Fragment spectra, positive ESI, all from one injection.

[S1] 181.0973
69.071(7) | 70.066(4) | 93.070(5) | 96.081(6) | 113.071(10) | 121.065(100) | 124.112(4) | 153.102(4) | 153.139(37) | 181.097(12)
Composition C9H13N2O2+; not identified further. Confidence 1.00. Observed at 1.0 min.
Peak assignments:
  m/z 69.071 C5H9+ (loss of C4H4N2O2)
  m/z 70.066 C4H8N+ (loss of C5H5NO2)
  m/z 93.070 C7H9+ (loss of C2H4N2O2)
  m/z 96.081 C6H10N+ (loss of C3H3NO2)
  m/z 113.071 C5H9N2O+ (loss of C4H4O)
  m/z 121.065 C8H9O+ (loss of CH4N2O)
  m/z 153.102 C8H13N2O+ (loss of CO)
  m/z 181.097 precursor

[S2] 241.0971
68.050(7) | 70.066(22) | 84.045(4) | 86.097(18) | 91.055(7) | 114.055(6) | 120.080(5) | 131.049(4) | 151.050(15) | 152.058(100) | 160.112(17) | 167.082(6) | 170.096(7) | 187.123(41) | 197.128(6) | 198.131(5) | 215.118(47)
Composition C14H13N2O2+; not identified further. Another ion of the same compound would help confirm this. Confidence 0.96. Observed at 1.0 min.
Peak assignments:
  m/z 68.050 C4H6N+ (loss of C10H7NO2)
  m/z 70.066 C4H8N+ (loss of C10H5NO2)
  m/z 84.045 C4H6NO+ (loss of C10H7NO)
  m/z 91.055 C7H7+ (loss of C7H6N2O2)
  m/z 114.055 C5H8NO2+ (loss of C9H5N)
  m/z 120.080 C8H10N+ (loss of C6H3NO2)
  m/z 131.049 C9H7O+ (loss of C5H6N2O)
  m/z 151.050 C7H7N2O2+ (loss of C7H6)
  m/z 152.058 C7H8N2O2+•
  m/z 170.096 C12H12N+ (loss of C2HNO2)

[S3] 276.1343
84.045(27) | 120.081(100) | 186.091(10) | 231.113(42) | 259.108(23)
Composition C14H18N3O3+; not identified further. Class: Carboxylic acids and derivatives. Confidence 1.00. Observed at 1.0 min.
Structure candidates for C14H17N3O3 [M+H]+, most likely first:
  Cyclo(S-Phe-S-Gln), NC(=O)CCC1NC(=O)C(Cc2ccccc2)NC1=O: 0.30
  none of these: 0.70
Peak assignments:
  m/z 84.045 C4H6NO+ (loss of C10H12N2O2)
  m/z 120.081 C8H10N+ (loss of C6H8N2O3)
  m/z 186.091 C12H12NO+ (loss of C2H6N2O2)
  m/z 231.113 C13H15N2O2+ (loss of CH3NO)
  m/z 259.108 C14H15N2O3+ (loss of NH3)

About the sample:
Sample origin: Bacillus subtilis
Sample metadata: treatment: asulam
Study: ChemProp2-Xenobiotic Metabolism
Tags: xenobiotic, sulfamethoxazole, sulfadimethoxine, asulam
